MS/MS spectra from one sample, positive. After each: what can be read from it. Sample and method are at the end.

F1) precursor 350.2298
56.0498|9
81.0187|21 <CH5O4+>
94.0266|10
133.1046|52
135.0838|14
143.0888|28
147.1203|12
151.0971|11 <C6H15O4+ (loss of C12H18NNa)>
163.1661|8
171.1203|159
171.1946|8
175.0309|8
176.8382|8
178.1205|281 <C9H17NNaO+ (loss of C9H16O3)>
180.0998|153 <C8H15NNaO2+ (loss of C10H18O2)>
206.1148|11
208.0948|30 <C9H15NNaO3+ (loss of C9H18O)>
209.2239|18
222.1102|23 <C10H17NNaO3+ (loss of C8H16O)>
224.0892|35 <C9H15NNaO4+ (loss of C9H18)>
235.8385|8
236.1260|41 <C11H19NNaO3+ (loss of C7H14O)>
238.1049|24 <C10H17NNaO4+ (loss of C8H16)>
246.1741|10
263.1624|60 <C14H24NaO3+ (loss of C4H9NO)>
277.9280|9
332.2203|26 <C18H31NNaO3+ (loss of H2O)>
350.2304|1000 <C18H33NNaO4+ precursor>
Interpretation: Ion C18H33NNaO4+, likely [M+Na]+ of C18H33NO4; structure open. (p = 0.93). RT = 18.3 min

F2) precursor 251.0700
57.0702|26
71.0857|59
81.0701|39
91.0545|22
95.0857|60
99.0807|71
105.0337|42 <C7H5O+ (loss of C9H6O2)>
109.1014|30
119.0858|28
129.0702|31
135.1172|26
137.0964|25
145.0287|59 <C9H5O2+ (loss of C7H6O)>
167.0858|865 <C13H11+ (loss of C3O3)>
177.0700|37
178.0780|81
179.0858|252 <C14H11+ (loss of C2O3)>
194.0732|37
195.0808|1000 <C14H11O+ (loss of C2O2)>
195.1015|54
195.1168|40
205.0653|89 <C15H9O+ (loss of CH2O2)>
205.0766|56
223.0756|948 <C15H11O2+ (loss of CO)>
233.0600|132 <C16H9O2+ (loss of H2O)>
233.1905|31
251.0723|42 <C16H11O3+ precursor>
Interpretation: The ion is C16H11O3+. (p = 0.99). RT = 18.3 min

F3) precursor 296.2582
57.0702|943 <C4H9+>
67.0544|447 <C5H7+>
69.0701|295 <C5H9+>
71.0857|163 <C5H11+>
81.0700|754 <C6H9+>
83.0856|245 <C6H11+>
85.1014|155 <C6H13+>
93.0702|218 <C7H9+>
95.0857|715 <C7H11+>
107.0856|270 <C8H11+ (loss of C10H23NO2)>
109.1014|752 <C8H13+ (loss of C10H21NO2)>
113.0963|244 <C7H13O+ (loss of C11H21NO)>
119.0857|242 <C9H11+ (loss of C9H23NO2)>
121.1015|430 <C9H13+ (loss of C9H21NO2)>
123.1170|311 <C9H15+ (loss of C9H19NO2)>
127.1120|1000 <C8H15O+ (loss of C10H19NO)>
133.1015|169 <C10H13+ (loss of C8H21NO2)>
135.1171|736 <C10H15+ (loss of C8H19NO2)>
137.0964|184 <C9H13O+ (loss of C9H21NO)>
137.1328|169 <C10H17+ (loss of C8H17NO2)>
141.1278|194 <C9H17O+ (loss of C9H17NO)>
149.1330|241 <C11H17+ (loss of C7H17NO2)>
153.1275|393 <C10H17O+ (loss of C8H17NO)>
169.1227|222 <C10H17O2+ (loss of C8H17N)>
233.2268|162 <C17H29+ (loss of CH5NO2)>
243.2109|197 <C18H27+ (loss of 2 H2O + NH3)>
261.2217|353 <C18H29O+ (loss of H2O + NH3)>
279.2322|826 <C18H31O2+ (loss of NH3)>
Interpretation: The ion is C18H34NO2+. (p = 0.99). RT = 18.2 min

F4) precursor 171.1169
89.0711|28
91.0544|47 <C7H7+ (loss of C6H8)>
115.0545|28
124.9366|21
128.0622|77
129.0701|483 <C10H9+ (loss of C3H6)>
142.0780|42
143.0858|1000 <C11H11+ (loss of C2H4)>
156.0938|48
157.0181|51
171.1170|740 <C13H15+ precursor>
Interpretation: The ion is C13H15+. (p = 0.99). RT = 18.7 min

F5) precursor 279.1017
57.0702|96
67.0544|80 <C5H7+>
69.0700|33
81.0700|112 <C6H9+ (loss of C12H6O3)>
83.0857|25
85.0650|25
95.0857|128
107.0857|41
109.1014|96
119.0857|27
121.1013|55
123.1171|50
127.1119|62
133.1012|26
135.1170|61
137.0964|28
137.1330|25
149.1327|27
167.0858|197 <C13H11+ (loss of C5H4O3)>
179.0859|74 <C14H11+ (loss of C4H4O3)>
195.0807|378 <C14H11O+ (loss of C4H4O2)>
205.0651|48 <C15H9O+ (loss of C3H6O2)>
223.0756|1000 <C15H11O2+ (loss of C3H4O)>
233.0600|187 <C16H9O2+ (loss of C2H6O)>
251.0703|194 <C16H11O3+ (loss of C2H4)>
251.1067|36
261.0913|24
261.2214|36
Interpretation: The ion is C18H15O3+. (p = 0.99). RT = 18.3 min

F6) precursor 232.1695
86.0602|48 <C4H8NO+ (loss of C11H14)>
98.0602|78 <C5H8NO+ (loss of C10H14)>
100.0758|9 <C5H10NO+ (loss of C10H12)>
105.0337|12 <C7H5O+ (loss of C8H17N)>
119.0858|120 <C9H11+ (loss of C6H11NO)>
126.0915|140 <C7H12NO+ (loss of C8H10)>
147.1171|28 <C11H15+ (loss of C4H7NO)>
186.1363|5
204.0811|9
232.1698|1000 <C15H22NO+ precursor>
Interpretation: Ion C15H22NO+, likely [M+H]+ of C15H21NO; structure open. Likely class: Benzene and substituted derivatives. (p = 0.97). RT = 17.9 min

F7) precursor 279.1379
57.0702|150 <C4H9+>
67.0544|114 <C5H7+>
69.0701|38
71.0858|41 <C5H11+>
81.0700|137 <C6H9+ (loss of C13H10O2)>
91.0544|47 <C7H7+ (loss of C12H12O2)>
93.0702|46 <C7H9+ (loss of C12H10O2)>
95.0857|131 <C7H11+ (loss of C12H8O2)>
105.0337|181 <C7H5O+ (loss of C12H14O)>
107.0858|56 <C8H11+ (loss of C11H8O2)>
109.1014|118 <C8H13+ (loss of C11H6O2)>
121.1013|70 <C9H13+ (loss of C10H6O2)>
123.1171|52
127.1119|107
131.0858|572 <C10H11+ (loss of C9H8O2)>
135.1171|72
137.0963|35
149.1328|36
159.0807|1000 <C11H11O+ (loss of C8H8O)>
191.1435|48
195.0811|36
219.1388|38
223.0757|108 <C15H11O2+ (loss of C4H8)>
233.1331|57 <C18H17+ (loss of CH2O2)>
251.1434|41 <C18H19O+ (loss of CO)>
261.1280|42 <C19H17O+ (loss of H2O)>
261.2216|44
279.1384|114 <C19H19O2+ precursor>
Interpretation: The ion is C19H19O2+. (p = 1.00). RT = 18.5 min

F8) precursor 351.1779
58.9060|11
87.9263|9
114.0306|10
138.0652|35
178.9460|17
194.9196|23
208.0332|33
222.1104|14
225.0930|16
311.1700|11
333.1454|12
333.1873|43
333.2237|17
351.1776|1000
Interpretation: Unassigned. RT = 18.4 min

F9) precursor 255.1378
95.0856|25
109.1014|38
121.1013|26
153.0699|26
166.0778|25
167.0858|407 <C13H11+ (loss of C4H8O2)>
169.1016|46 <C13H13+ (loss of C4H6O2)>
180.0936|56
181.1014|457 <C14H13+ (loss of C3H6O2)>
183.1171|44 <C14H15+ (loss of C3H4O2)>
185.0967|44 <C13H13O+ (loss of C4H6O)>
186.9121|32
193.1013|20
195.1171|1000 <C15H15+ (loss of C2H4O2)>
195.1384|22
197.0965|20
199.1121|300 <C14H15O+ (loss of C3H4O)>
205.1955|20
209.0964|559 <C15H13O+ (loss of C2H6O)>
211.1120|21
213.1276|81 <C15H17O+ (loss of C2H2O)>
223.1119|82 <C16H15O+ (loss of CH4O)>
227.1069|213 <C15H15O2+ (loss of C2H4)>
237.1278|71 <C17H17O+ (loss of H2O)>
255.1380|220 <C17H19O2+ precursor>
Interpretation: The ion is C17H19O2+. (p = 0.99). RT = 18.8 min

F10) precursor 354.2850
59.0494|166 <C3H7O+>
87.0443|104 <C4H7O2+>
101.0963|58 <C6H13O+>
103.0756|1000 <C5H11O2+>
119.0705|47 <C5H11O3+>
163.1334|37
Interpretation: Ion C17H40NO6+, likely [M+NH4]+ of C17H36O6; structure open. Likely class: Organooxygen compounds. (p = 0.95). RT = 18.5 min.
Ranked candidates for C17H36O6 [M+NH4]+: 0.42 CCCCOCCOCCOCOCCOCCOCCCC; 0.58 other

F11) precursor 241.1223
69.0336|211 <C4H5O+ (loss of C12H12O)>
91.0543|71 <C7H7+ (loss of C9H10O2)>
105.0337|21
105.0700|57 <C8H9+ (loss of C8H8O2)>
129.0700|42 <C10H9+ (loss of C6H8O2)>
143.0857|55 <C11H11+ (loss of C5H6O2)>
157.1013|22
171.0806|130 <C12H11O+ (loss of C4H6O)>
171.1170|70 <C13H15+ (loss of C3H2O2)>
185.1327|440 <C14H17+ (loss of C2O2)>
195.1171|52 <C15H15+ (loss of CH2O2)>
213.1275|1000 <C15H17O+ (loss of CO)>
241.1224|383 <C16H17O2+ precursor>
Interpretation: The ion is C16H17O2+. (p = 1.00). RT = 18.7 min

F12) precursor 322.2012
129.0702|239 <C10H9+ (loss of C8H19NO4)>
143.0856|294 <C11H11+ (loss of C7H17NO4)>
146.0916|43
155.0860|82 <C12H11+ (loss of C6H17NO4)>
171.1171|1000 <C13H15+ (loss of C5H13NO4)>
185.1326|127 <C14H17+ (loss of C4H11NO4)>
199.1121|845
203.1071|182 <C13H15O2+ (loss of C5H13NO2)>
213.1274|283 <C15H17O+ (loss of C3H11NO3)>
228.7562|51
231.1386|129 <C15H19O2+ (loss of C3H9NO2)>
245.1538|530 <C16H21O2+ (loss of C2H7NO2)>
255.8560|44
273.1489|64 <C17H21O3+ (loss of CH7NO)>
280.0705|48
290.2099|68
304.2277|64
Interpretation: Ion C18H28NO4+, likely [M+NH4]+ of C18H24O4; structure open. (p = 0.93). RT = 18.7 min

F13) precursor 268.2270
55.0546|90 <C4H7+>
57.0704|79 <C4H9+>
67.0543|222 <C5H7+>
69.0703|126 <C5H9+ (loss of C11H21NO2)>
81.0700|339 <C6H9+ (loss of C10H21NO2)>
85.1012|226 <C6H13+ (loss of C10H17NO2)>
93.0700|177 <C7H9+ (loss of C9H21NO2)>
95.0857|367 <C7H11+ (loss of C9H19NO2)>
97.1013|280 <C7H13+ (loss of C9H17NO2)>
107.0859|167 <C8H11+ (loss of C8H19NO2)>
109.1014|363 <C8H13+ (loss of C8H17NO2)>
111.0809|80 <C7H11O+ (loss of C9H19NO)>
113.0962|448 <C7H13O+ (loss of C9H17NO)>
121.1013|317 <C9H13+ (loss of C7H17NO2)>
123.1171|163 <C9H15+ (loss of C7H15NO2)>
125.0963|1000 <C8H13O+ (loss of C8H17NO)>
135.0809|80 <C9H11O+ (loss of C7H19NO)>
135.1169|177 <C10H15+ (loss of C6H15NO2)>
136.0620|577
149.1332|113 <C11H17+ (loss of C5H13NO2)>
155.1073|96 <C9H15O2+ (loss of C7H15N)>
163.1121|78
205.1953|197 <C15H25+ (loss of CH5NO2)>
208.8915|81
215.1803|110 <C16H23+ (loss of 2 H2O + NH3)>
233.1906|257 <C16H25O+ (loss of H2O + NH3)>
251.2007|495 <C16H27O2+ (loss of NH3)>
254.0910|96
Interpretation: The ion is C16H30NO2+. (p = 0.99). RT = 18.5 min

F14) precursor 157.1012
108.9414|6
110.9569|8
115.0543|13 <C9H7+ (loss of C3H6)>
124.9376|18
128.0622|9
129.0700|132 <C10H9+ (loss of C2H4)>
141.0697|6 <C11H9+ (loss of CH4)>
142.0779|110 <C11H10+•>
157.1013|1000 <C12H13+ precursor>
Interpretation: The ion is C12H13+. (p = 1.00). RT = 18.9 min

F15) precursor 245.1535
129.0700|86 <C10H9+ (loss of C6H12O2)>
143.0857|592 <C11H11+ (loss of C5H10O2)>
157.1014|1000 <C12H13+ (loss of C4H8O2)>
171.1170|370 <C13H15+ (loss of C3H6O2)>
181.1013|46 <C14H13+ (loss of C2H8O2)>
185.1327|210 <C14H17+ (loss of C2H4O2)>
199.1120|276 <C14H15O+ (loss of C2H6O)>
213.0912|25
213.1275|69 <C15H17O+ (loss of CH4O)>
227.1069|58
227.1433|28
245.1532|71 <C16H21O2+ precursor>
Interpretation: The ion is C16H21O2+. (p = 1.00). RT = 18.8 min

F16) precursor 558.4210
57.0338|114 <C3H5O+>
59.0494|1000 <C3H7O+>
99.0805|34
115.0755|61 <C6H11O2+>
117.0912|372 <C6H13O2+>
175.1331|62 <C9H19O3+>
Interpretation: Best structure, with high confidence: PPG (9), CC(O)COC(C)COC(C)COC(C)COC(C)COC(C)COC(C)COC(C)COC(C)CO (C27H56O10, [M+NH4]+). Likely class: Organooxygen compounds. (p = 0.97). RT = 18.1 min.
Ranked candidates for C27H56O10 [M+NH4]+: 0.97 PPG (9), CC(O)COC(C)COC(C)COC(C)COC(C)COC(C)COC(C)COC(C)COC(C)CO; 0.03 other

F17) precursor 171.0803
91.0544|36
115.0545|21
128.0622|64
129.0701|326 <C10H9+ (loss of C2H2O)>
142.0780|43
143.0858|1000 <C11H11+ (loss of CO)>
156.0938|39
157.0181|23
171.0808|778 <C12H11O+ precursor>
Interpretation: The ion is C12H11O+. (p = 1.00). RT = 18.8 min

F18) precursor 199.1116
55.0182|10
69.0337|15
69.0701|41 <C5H9+ (loss of C9H6O)>
74.0966|27
91.0545|20 <C7H7+ (loss of C7H8O)>
114.0163|12
129.0701|198 <C10H9+ (loss of C4H6O)>
141.0701|10
143.0858|483 <C11H11+ (loss of C3H4O)>
152.9519|28
154.9675|17
155.0858|255 <C12H11+ (loss of C2H4O)>
157.0651|62 <C11H9O+ (loss of C3H6)>
157.1015|154 <C12H13+ (loss of C2H2O)>
158.0729|36
166.0779|16
166.9675|16
169.1013|18
170.9623|13
171.0807|69 <C12H11O+ (loss of C2H4)>
171.1171|185 <C13H15+ (loss of CO)>
181.1014|220 <C14H13+ (loss of H2O)>
182.0793|23
184.0890|21
199.1123|1000 <C14H15O+ precursor>
Interpretation: The ion is C14H15O+. (p = 1.00) Possibly an in-source product of F12. RT = 18.7 min

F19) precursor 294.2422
57.0702|181 <C4H9+>
67.0545|124 <C5H7+>
69.0701|178 <C5H9+>
71.0856|104 <C5H11+>
79.0544|113 <C6H7+>
81.0699|187 <C6H9+>
83.0856|117 <C6H11+>
85.1013|162 <C6H13+>
93.0701|143 <C7H9+>
95.0858|225 <C7H11+ (loss of C11H21NO2)>
99.0806|135 <C6H11O+ (loss of C12H21NO)>
105.0701|105 <C8H9+ (loss of C10H23NO2)>
107.0858|167 <C8H11+ (loss of C10H21NO2)>
109.1013|208 <C8H13+ (loss of C10H19NO2)>
113.0963|243 <C7H13O+ (loss of C11H19NO)>
121.1013|244 <C9H13+ (loss of C9H19NO2)>
125.0964|230 <C8H13O+ (loss of C10H19NO)>
133.1015|146 <C10H13+ (loss of C8H19NO2)>
135.1169|192 <C10H15+ (loss of C8H17NO2)>
139.1120|128 <C9H15O+ (loss of C9H17NO)>
147.1171|130 <C11H15+ (loss of C7H17NO2)>
149.1325|122 <C11H17+ (loss of C7H15NO2)>
151.1120|164 <C10H15O+ (loss of C8H17NO)>
165.1277|352 <C11H17O+ (loss of C7H15NO)>
179.1434|355 <C12H19O+ (loss of C6H13NO)>
259.2061|218 <C18H27O+ (loss of H2O + NH3)>
277.2165|1000 <C18H29O2+ (loss of NH3)>
294.2434|117 <C18H32NO2+ precursor>
Interpretation: The ion is C18H32NO2+. (p = 1.00). RT = 17.8 min

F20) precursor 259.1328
69.0337|35 <C4H5O+ (loss of C12H14O2)>
105.0701|66 <C8H9+ (loss of C8H10O3)>
129.0700|79 <C10H9+ (loss of C6H10O3)>
143.0857|81 <C11H11+ (loss of C5H8O3)>
155.0857|90 <C12H11+ (loss of C4H8O3)>
157.0654|20
157.1014|67 <C12H13+ (loss of C4H6O3)>
167.0857|17
171.0806|71 <C12H11O+ (loss of C4H8O2)>
171.1171|182 <C13H15+ (loss of C3H4O3)>
181.1014|188 <C14H13+ (loss of C2H6O3)>
185.0963|20
185.1326|33 <C14H17+ (loss of C2H2O3)>
199.1121|785 <C14H15O+ (loss of C2H4O2)>
209.0961|17
213.1276|69 <C15H17O+ (loss of CH2O2)>
217.0417|24
227.1069|319 <C15H15O2+ (loss of CH4O)>
241.1222|20
259.1331|1000 <C16H19O3+ precursor>
Interpretation: The ion is C16H19O3+. (p = 1.00). RT = 18.7 min

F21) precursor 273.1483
55.0181|108 <C3H3O+>
69.0336|377 <C4H5O+>
91.0542|25
105.0700|191 <C8H9+ (loss of C9H12O3)>
129.0700|82 <C10H9+ (loss of C7H12O3)>
135.0804|21
143.0857|428 <C11H11+ (loss of C6H10O3)>
155.0855|23
157.1013|938 <C12H13+ (loss of C5H8O3)>
167.0856|34
171.0806|59 <C12H11O+ (loss of C5H10O2)>
171.1170|150 <C13H15+ (loss of C4H6O3)>
181.1013|43 <C14H13+ (loss of C3H8O3)>
185.0964|45 <C13H13O+ (loss of C4H8O2)>
185.1327|578 <C14H17+ (loss of C3H4O3)>
195.1171|78 <C15H15+ (loss of C2H6O3)>
199.1119|320 <C14H15O+ (loss of C3H6O2)>
209.0963|36
213.1275|1000 <C15H17O+ (loss of C2H4O2)>
227.1067|956 <C15H15O2+ (loss of C2H6O)>
241.1223|579 <C16H17O2+ (loss of CH4O)>
273.1480|65 <C17H21O3+ precursor>
Interpretation: The ion is C17H21O3+. (p = 0.99). RT = 18.8 min

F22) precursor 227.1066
55.0181|51 <C3H3O+ (loss of C12H12O)>
69.0336|261 <C4H5O+ (loss of C11H10O)>
90.9768|38
91.0544|33
129.0700|28
143.0857|39 <C11H11+ (loss of C4H4O2)>
155.0857|22
157.0650|35 <C11H9O+ (loss of C4H6O)>
157.1015|30
158.0728|54
167.0857|23
171.0807|264 <C12H11O+ (loss of C3H4O)>
171.1170|136 <C13H15+ (loss of C2O2)>
181.1014|163 <C14H13+ (loss of CH2O2)>
183.0808|42 <C13H11O+ (loss of C2H4O)>
185.0964|47 <C13H13O+ (loss of C2H2O)>
197.0964|36 <C14H13O+ (loss of CH2O)>
199.1120|825 <C14H15O+ (loss of CO)>
209.0963|264 <C15H13O+ (loss of H2O)>
227.1068|1000 <C15H15O2+ precursor>
Interpretation: The ion is C15H15O2+. (p = 1.00). RT = 18.8 min

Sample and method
Instrument: Q Exactive HF
Method: LC-HRMS Q Exactive HF, positive mode
Extract: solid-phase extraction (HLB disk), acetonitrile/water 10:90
Material: river surface water
Setting: river, Luxembourg monitoring
Dataset: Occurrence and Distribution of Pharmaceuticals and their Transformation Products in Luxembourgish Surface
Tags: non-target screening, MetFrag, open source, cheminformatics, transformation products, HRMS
